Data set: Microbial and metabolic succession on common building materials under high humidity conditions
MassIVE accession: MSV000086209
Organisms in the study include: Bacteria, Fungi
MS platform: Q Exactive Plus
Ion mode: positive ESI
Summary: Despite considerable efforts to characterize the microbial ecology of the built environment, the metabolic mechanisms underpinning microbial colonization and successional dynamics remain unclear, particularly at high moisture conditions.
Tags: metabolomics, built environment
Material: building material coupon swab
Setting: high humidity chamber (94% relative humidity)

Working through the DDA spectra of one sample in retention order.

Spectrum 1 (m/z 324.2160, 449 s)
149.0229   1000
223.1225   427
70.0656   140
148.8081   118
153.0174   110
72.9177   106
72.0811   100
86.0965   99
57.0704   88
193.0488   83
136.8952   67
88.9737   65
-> The ion is C18H30NO4+. Class: Benzene and substituted derivatives.
Peak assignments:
153.0174 C7H5O4+ (loss of C11H25N)
149.0229 C8H5O3+ (loss of C10H25NO)
86.0965 C5H12N+
72.0811 C4H10N+
70.0656 C4H8N+
57.0704 C4H9+
Structure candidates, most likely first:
iproxamine, Cc1cc(OCCN(C)C)c(C(C)C)cc1OC(=O)OC(C)C as [M+H]+, p=0.12
Monoisodecyl phthalate, CC(C)CCCCCCCOC(=O)c1ccccc1C(=O)O as [M+NH4]+, p=0.03
Ethyl decyl phthalate, CCCCCCCCOC(=O)c1ccccc1C(=O)OCC as [M+NH4]+, p=0.03
other, p=0.82

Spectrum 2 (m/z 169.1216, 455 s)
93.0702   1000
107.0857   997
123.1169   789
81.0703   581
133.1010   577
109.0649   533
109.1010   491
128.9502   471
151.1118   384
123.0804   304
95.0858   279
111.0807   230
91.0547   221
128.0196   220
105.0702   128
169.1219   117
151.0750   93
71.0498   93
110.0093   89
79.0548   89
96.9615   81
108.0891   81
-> Likely formula C10H16O2 ([M+H]+, ion C10H17O2+).
Peak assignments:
169.1219 precursor
151.1118 C10H15O+ (loss of H2O)
133.1010 C10H13+ (loss of 2 H2O)
123.1169 C9H15+ (loss of CH2O2)
123.0804 C8H11O+ (loss of C2H6O)
111.0807 C7H11O+ (loss of C3H6O)
109.1010 C8H13+ (loss of C2H4O2)
109.0649 C7H9O+ (loss of C3H8O)
107.0857 C8H11+ (loss of C2H6O2)
105.0702 C8H9+ (loss of C2H8O2)
95.0858 C7H11+ (loss of C3H6O2)
93.0702 C7H9+ (loss of C3H8O2)
91.0547 C7H7+ (loss of C3H10O2)
81.0703 C6H9+ (loss of C4H8O2)
79.0548 C6H7+ (loss of C4H10O2)
71.0498 C4H7O+ (loss of C6H10O)

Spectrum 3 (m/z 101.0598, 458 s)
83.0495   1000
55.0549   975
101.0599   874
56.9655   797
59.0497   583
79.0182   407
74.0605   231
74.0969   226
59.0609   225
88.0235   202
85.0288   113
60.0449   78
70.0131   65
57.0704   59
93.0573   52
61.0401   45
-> Likely formula C5H8O2 ([M+H]+, ion C5H9O2+).
Peak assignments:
101.0599 precursor
85.0288 C4H5O2+ (loss of CH4)
83.0495 C5H7O+ (loss of H2O)
59.0497 C3H7O+ (loss of C2H2O)
57.0704 C4H9+ (loss of CO2)
55.0549 C4H7+ (loss of CH2O2)
Structure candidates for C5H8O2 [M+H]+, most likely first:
Acetylacetone, CC(=O)CC(C)=O, p=0.35
4-Oxopentanal, CC(=O)CCC=O, p=0.10
Glutaraldehyde, O=CCCCC=O, p=0.09
other, p=0.46

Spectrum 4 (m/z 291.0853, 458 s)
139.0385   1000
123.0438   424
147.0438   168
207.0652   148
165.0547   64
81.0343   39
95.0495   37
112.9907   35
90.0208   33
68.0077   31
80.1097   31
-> epicatechin, C15H14O6, [M+H]+, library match (level 2). SMILES Oc1cc(O)c2c(c1)OC(c1ccc(O)c(O)c1)C(O)C2 The spectrum does not separate it from 3`,4,4`,5,7-Pentahydroxyflavan (Oc1cc(O)c2c(c1)OC(c1ccc(O)c(O)c1)CC2O). Belongs to Phenylpropanoids and polyketides / Flavonoids.
Peak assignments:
207.0652 C11H11O4+ (loss of C4H4O2)
165.0547 C9H9O3+ (loss of C6H6O3)
147.0438 C9H7O2+ (loss of C6H8O4)
139.0385 C7H7O3+ (loss of C8H8O3)
123.0438 C7H7O2+ (loss of C8H8O4)
95.0495 C6H7O+ (loss of C9H8O5)

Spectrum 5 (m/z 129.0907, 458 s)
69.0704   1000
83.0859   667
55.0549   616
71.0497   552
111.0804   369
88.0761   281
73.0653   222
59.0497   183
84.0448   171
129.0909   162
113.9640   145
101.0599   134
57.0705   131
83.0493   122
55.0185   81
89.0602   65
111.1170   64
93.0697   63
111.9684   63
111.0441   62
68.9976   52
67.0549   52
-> Likely formula C7H12O2 ([M+H]+, ion C7H13O2+).
Peak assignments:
129.0909 precursor
111.0804 C7H11O+ (loss of H2O)
101.0599 C5H9O2+ (loss of C2H4)
93.0697 C7H9+ (loss of 2 H2O)
83.0859 C6H11+ (loss of CH2O2)
83.0493 C5H7O+ (loss of C2H6O)
73.0653 C4H9O+ (loss of C3H4O)
71.0497 C4H7O+ (loss of C3H6O)
69.0704 C5H9+ (loss of C2H4O2)
67.0549 C5H7+ (loss of C2H6O2)
59.0497 C3H7O+ (loss of C4H6O)
57.0705 C4H9+ (loss of C3H4O2)
55.0549 C4H7+ (loss of C3H6O2)
55.0185 C3H3O+ (loss of C4H10O)

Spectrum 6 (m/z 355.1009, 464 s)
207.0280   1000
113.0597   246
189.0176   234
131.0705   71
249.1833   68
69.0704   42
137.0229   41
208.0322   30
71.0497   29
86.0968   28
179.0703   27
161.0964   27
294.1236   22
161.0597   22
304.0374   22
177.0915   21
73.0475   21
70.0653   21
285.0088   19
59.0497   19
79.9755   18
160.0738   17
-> Likely formula C16H18O9 ([M+H]+, ion C16H19O9+).
Peak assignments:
207.0280 C10H7O5+ (loss of C6H12O4)
137.0229 C7H5O3+
131.0705 C6H11O3+
113.0597 C6H9O2+
69.0704 C5H9+

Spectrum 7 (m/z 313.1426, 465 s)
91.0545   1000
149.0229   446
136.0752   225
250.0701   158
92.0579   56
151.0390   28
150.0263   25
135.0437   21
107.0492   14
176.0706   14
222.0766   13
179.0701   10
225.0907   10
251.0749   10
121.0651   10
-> Benzyl butyl phthalate, CCCCOC(=O)c1ccccc1C(=O)OCc1ccccc1 or a close isomer (C19H20O4, [M+H]+). Class: Benzene and substituted derivatives.
Peak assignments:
149.0229 C8H5O3+ (loss of C11H16O)
91.0545 C7H7+
Structure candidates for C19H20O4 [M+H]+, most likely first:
Benzyl butyl phthalate, CCCCOC(=O)c1ccccc1C(=O)OCc1ccccc1, p=0.47
other, p=0.53

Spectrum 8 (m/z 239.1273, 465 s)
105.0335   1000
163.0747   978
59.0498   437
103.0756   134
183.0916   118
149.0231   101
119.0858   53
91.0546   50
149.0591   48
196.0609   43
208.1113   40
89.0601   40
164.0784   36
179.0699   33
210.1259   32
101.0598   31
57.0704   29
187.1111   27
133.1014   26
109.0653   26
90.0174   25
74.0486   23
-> Likely formula C13H18O4 ([M+H]+, ion C13H19O4+).
Peak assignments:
163.0747 C10H11O2+ (loss of C3H8O2)
149.0591 C9H9O2+ (loss of C4H10O2)
119.0858 C9H11+ (loss of C4H8O4)
105.0335 C7H5O+ (loss of C6H14O3)
103.0756 C5H11O2+ (loss of C8H8O2)
91.0546 C7H7+ (loss of C6H12O4)
59.0498 C3H7O+ (loss of C10H12O3)
Structure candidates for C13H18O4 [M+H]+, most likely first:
2-[2-(2-methoxyethoxy)ethoxy]-1-phenylethanone, COCCOCCOCC(=O)c1ccccc1, p=0.14
1-(2-hydroxypropoxy)propan-2-yl benzoate, CC(O)COCC(C)OC(=O)c1ccccc1, p=0.09
other, p=0.77

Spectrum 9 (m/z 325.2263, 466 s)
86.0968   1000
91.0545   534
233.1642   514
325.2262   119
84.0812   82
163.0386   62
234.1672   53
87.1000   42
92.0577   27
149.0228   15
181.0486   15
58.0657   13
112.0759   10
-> C21H29N2O, seen as [M]+. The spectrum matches Denatonium, c1(NC(=O)C[N+](CC)(CC)Cc2ccccc2)c(C)cccc1C (MSI level 2). (Organic acids and derivatives / Carboxylic acids and derivatives).
Peak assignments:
325.2262 precursor
233.1642 C14H21N2O+ (loss of C7H8)
112.0759 C6H10NO+
91.0545 C7H7+ benzyl/tropylium
86.0968 C5H12N+
84.0812 C5H10N+
58.0657 C3H8N+

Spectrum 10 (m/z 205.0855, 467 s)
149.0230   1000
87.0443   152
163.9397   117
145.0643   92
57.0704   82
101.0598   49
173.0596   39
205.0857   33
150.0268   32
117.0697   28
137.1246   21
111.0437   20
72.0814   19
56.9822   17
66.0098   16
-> The ion is C12H13O3+.
Peak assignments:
205.0857 precursor
149.0230 C8H5O3+ (loss of C4H8)
145.0643 C10H9O+ (loss of C2H4O2)
101.0598 C5H9O2+ (loss of C7H4O)
87.0443 C4H7O2+ (loss of C8H6O)
57.0704 C4H9+ (loss of C8H4O3)

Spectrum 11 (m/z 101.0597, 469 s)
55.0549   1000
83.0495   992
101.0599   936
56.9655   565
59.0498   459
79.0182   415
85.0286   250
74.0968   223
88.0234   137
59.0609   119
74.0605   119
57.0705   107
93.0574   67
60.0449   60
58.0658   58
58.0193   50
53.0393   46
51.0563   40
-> The ion is C5H9O2+. Possibly formed in the source.
Peak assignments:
101.0599 precursor
85.0286 C4H5O2+ (loss of CH4)
83.0495 C5H7O+ (loss of H2O)
59.0498 C3H7O+ (loss of C2H2O)
57.0705 C4H9+ (loss of CO2)
55.0549 C4H7+ (loss of CH2O2)
53.0393 C4H5+ (loss of CH4O2)

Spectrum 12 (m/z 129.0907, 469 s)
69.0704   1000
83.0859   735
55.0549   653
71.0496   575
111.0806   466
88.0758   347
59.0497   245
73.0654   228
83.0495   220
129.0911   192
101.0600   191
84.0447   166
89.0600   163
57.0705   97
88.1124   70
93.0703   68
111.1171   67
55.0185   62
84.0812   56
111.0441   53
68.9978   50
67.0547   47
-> Likely formula C7H12O2 ([M+H]+, ion C7H13O2+).
Peak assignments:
129.0911 precursor
111.0806 C7H11O+ (loss of H2O)
101.0600 C5H9O2+ (loss of C2H4)
93.0703 C7H9+ (loss of 2 H2O)
83.0859 C6H11+ (loss of CH2O2)
83.0495 C5H7O+ (loss of C2H6O)
73.0654 C4H9O+ (loss of C3H4O)
71.0496 C4H7O+ (loss of C3H6O)
69.0704 C5H9+ (loss of C2H4O2)
67.0547 C5H7+ (loss of C2H6O2)
59.0497 C3H7O+ (loss of C4H6O)
57.0705 C4H9+ (loss of C3H4O2)
55.0549 C4H7+ (loss of C3H6O2)
55.0185 C3H3O+ (loss of C4H10O)

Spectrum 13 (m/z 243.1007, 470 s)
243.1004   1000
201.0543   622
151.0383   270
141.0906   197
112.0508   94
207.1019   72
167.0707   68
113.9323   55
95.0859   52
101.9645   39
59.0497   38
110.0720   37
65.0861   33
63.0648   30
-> The ion is C15H15O3+.
Peak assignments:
243.1004 precursor
201.0543 C12H9O3+ (loss of C3H6)
167.0707 C9H11O3+ (loss of C6H4)
151.0383 C8H7O3+ (loss of C7H8)
95.0859 C7H11+ (loss of C8H4O3)
59.0497 C3H7O+ (loss of C12H8O2)

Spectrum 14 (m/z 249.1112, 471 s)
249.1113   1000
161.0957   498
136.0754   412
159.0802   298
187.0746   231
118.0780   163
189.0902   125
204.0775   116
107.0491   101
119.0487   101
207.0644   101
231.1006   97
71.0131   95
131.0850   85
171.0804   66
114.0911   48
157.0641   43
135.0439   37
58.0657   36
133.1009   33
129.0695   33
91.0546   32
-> The ion is C14H17O4+.
Peak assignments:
249.1113 precursor
231.1006 C14H15O3+ (loss of H2O)
207.0644 C11H11O4+ (loss of C3H6)
204.0775 C12H12O3+•
189.0902 C12H13O2+ (loss of C2H4O2)
187.0746 C12H11O2+ (loss of C2H6O2)
171.0804 C12H11O+ (loss of C2H6O3)
161.0957 C11H13O+ (loss of C3H4O3)
159.0802 C11H11O+ (loss of C3H6O3)
157.0641 C11H9O+ (loss of C3H8O3)
135.0439 C8H7O2+ (loss of C6H10O2)
133.1009 C10H13+ (loss of C4H4O4)
131.0850 C10H11+ (loss of C4H6O4)
129.0695 C10H9+ (loss of C4H8O4)
119.0487 C8H7O+ (loss of C6H10O3)
118.0780 C9H10+•
107.0491 C7H7O+ (loss of C7H10O3)
91.0546 C7H7+ (loss of C7H10O4)
71.0131 C3H3O2+ (loss of C11H14O2)

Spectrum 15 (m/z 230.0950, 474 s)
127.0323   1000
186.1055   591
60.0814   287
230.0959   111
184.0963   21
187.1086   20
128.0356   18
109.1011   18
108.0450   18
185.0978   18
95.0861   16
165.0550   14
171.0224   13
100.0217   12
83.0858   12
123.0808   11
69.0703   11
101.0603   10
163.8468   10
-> The ion is C9H16N3O2S+. Class: Carboxylic acids and derivatives.
Peak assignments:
230.0959 precursor
186.1055 C8H16N3S+ (loss of CO2)
127.0323 C5H7N2S+ (loss of C4H9NO2)
60.0814 C3H10N+ (loss of C6H6N2O2S)

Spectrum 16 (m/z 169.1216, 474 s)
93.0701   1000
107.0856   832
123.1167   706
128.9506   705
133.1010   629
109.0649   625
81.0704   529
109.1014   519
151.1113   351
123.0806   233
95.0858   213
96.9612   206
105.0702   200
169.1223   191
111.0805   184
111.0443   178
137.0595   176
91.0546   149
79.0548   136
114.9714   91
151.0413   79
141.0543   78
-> The ion is C10H17O2+.
Peak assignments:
169.1223 precursor
151.1113 C10H15O+ (loss of H2O)
133.1010 C10H13+ (loss of 2 H2O)
123.1167 C9H15+ (loss of CH2O2)
123.0806 C8H11O+ (loss of C2H6O)
111.0805 C7H11O+ (loss of C3H6O)
111.0443 C6H7O2+ (loss of C4H10)
109.1014 C8H13+ (loss of C2H4O2)
109.0649 C7H9O+ (loss of C3H8O)
107.0856 C8H11+ (loss of C2H6O2)
105.0702 C8H9+ (loss of C2H8O2)
95.0858 C7H11+ (loss of C3H6O2)
93.0701 C7H9+ (loss of C3H8O2)
91.0546 C7H7+ (loss of C3H10O2)
81.0704 C6H9+ (loss of C4H8O2)
79.0548 C6H7+ (loss of C4H10O2)

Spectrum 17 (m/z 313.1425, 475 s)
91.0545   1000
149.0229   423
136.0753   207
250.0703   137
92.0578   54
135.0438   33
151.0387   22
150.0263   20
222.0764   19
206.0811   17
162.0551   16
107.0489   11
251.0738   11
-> Benzyl butyl phthalate, CCCCOC(=O)c1ccccc1C(=O)OCc1ccccc1 or a close isomer (C19H20O4, [M+H]+). Class: Benzene and substituted derivatives.
Peak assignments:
149.0229 C8H5O3+ (loss of C11H16O)
91.0545 C7H7+
Structure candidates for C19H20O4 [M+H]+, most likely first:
Benzyl butyl phthalate, CCCCOC(=O)c1ccccc1C(=O)OCc1ccccc1, p=0.47
other, p=0.53

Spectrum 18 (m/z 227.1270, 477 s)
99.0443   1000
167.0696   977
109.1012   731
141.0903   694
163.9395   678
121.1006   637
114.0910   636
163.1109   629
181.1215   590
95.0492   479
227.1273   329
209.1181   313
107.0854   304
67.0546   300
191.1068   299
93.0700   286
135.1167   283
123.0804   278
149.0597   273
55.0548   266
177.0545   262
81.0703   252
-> Likely formula C12H18O4 ([M+H]+, ion C12H19O4+).
Peak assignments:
227.1273 precursor
209.1181 C12H17O3+ (loss of H2O)
191.1068 C12H15O2+ (loss of 2 H2O)
181.1215 C11H17O2+ (loss of CH2O2)
167.0696 C9H11O3+ (loss of C3H8O)
163.1109 C11H15O+ (loss of CH2O2 + H2O)
149.0597 C9H9O2+ (loss of C3H10O2)
141.0903 C8H13O2+ (loss of C4H6O2)
135.1167 C10H15+ (loss of C2H4O4)
123.0804 C8H11O+ (loss of C4H8O3)
121.1006 C9H13+ (loss of C3H6O4)
109.1012 C8H13+ (loss of C4H6O4)
107.0854 C8H11+ (loss of C4H8O4)
99.0443 C5H7O2+ (loss of C7H12O2)
95.0492 C6H7O+ (loss of C6H12O3)
93.0700 C7H9+ (loss of C5H10O4)
81.0703 C6H9+ (loss of C6H10O4)
67.0546 C5H7+ (loss of C7H12O4)
55.0548 C4H7+ (loss of C8H12O4)

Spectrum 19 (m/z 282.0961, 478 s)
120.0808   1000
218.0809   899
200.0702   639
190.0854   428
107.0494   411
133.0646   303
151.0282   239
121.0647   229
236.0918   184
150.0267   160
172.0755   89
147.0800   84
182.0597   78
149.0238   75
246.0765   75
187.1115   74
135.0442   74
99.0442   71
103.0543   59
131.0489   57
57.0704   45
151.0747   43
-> Likely formula C13H15NO6 ([M+H]+, ion C13H16NO6+). Class: Carboxylic acids and derivatives.
Peak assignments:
246.0765 C13H12NO4+ (loss of 2 H2O)
236.0918 C12H14NO4+ (loss of CH2O2)
218.0809 C12H12NO3+ (loss of CH2O2 + H2O)
200.0702 C12H10NO2+ (loss of CH6O4)
190.0854 C11H12NO2+ (loss of C2H4O4)
182.0597 C12H8NO+ (loss of CH8O5)
172.0755 C11H10NO+ (loss of C2H6O5)
151.0747 C9H11O2+ (loss of C4H5NO4)
149.0238 C8H5O3+ (loss of C5H11NO3)
147.0800 C10H11O+ (loss of C3H5NO5)
135.0442 C8H7O2+ (loss of C5H9NO4)
133.0646 C9H9O+ (loss of C4H7NO5)
131.0489 C9H7O+ (loss of C4H9NO5)
121.0647 C8H9O+ (loss of C5H7NO5)
120.0808 C8H10N+ (loss of C5H6O6)
107.0494 C7H7O+ (loss of C6H9NO5)
103.0543 C8H7+ (loss of C5H9NO6)
99.0442 C5H7O2+ (loss of C8H9NO4)
57.0704 C4H9+
Structure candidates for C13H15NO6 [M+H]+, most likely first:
O=C(O)CC(O)C(=O)NC(Cc1ccccc1)C(=O)O (in silico), p=0.15
O=C(CC(O)C(=O)O)NC(Cc1ccccc1)C(=O)O (in silico), p=0.07
other, p=0.78

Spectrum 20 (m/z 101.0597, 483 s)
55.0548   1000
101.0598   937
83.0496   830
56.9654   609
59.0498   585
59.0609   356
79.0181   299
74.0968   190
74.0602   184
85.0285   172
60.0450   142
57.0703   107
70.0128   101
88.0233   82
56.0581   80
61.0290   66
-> Likely formula C5H8O2 ([M+H]+, ion C5H9O2+).
Peak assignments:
101.0598 precursor
85.0285 C4H5O2+ (loss of CH4)
83.0496 C5H7O+ (loss of H2O)
61.0290 C2H5O2+ (loss of C3H4)
59.0498 C3H7O+ (loss of C2H2O)
57.0703 C4H9+ (loss of CO2)
55.0548 C4H7+ (loss of CH2O2)
Structure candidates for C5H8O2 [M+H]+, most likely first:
Acetylacetone, CC(=O)CC(C)=O, p=0.35
4-Oxopentanal, CC(=O)CCC=O, p=0.10
Glutaraldehyde, O=CCCCC=O, p=0.09
other, p=0.46
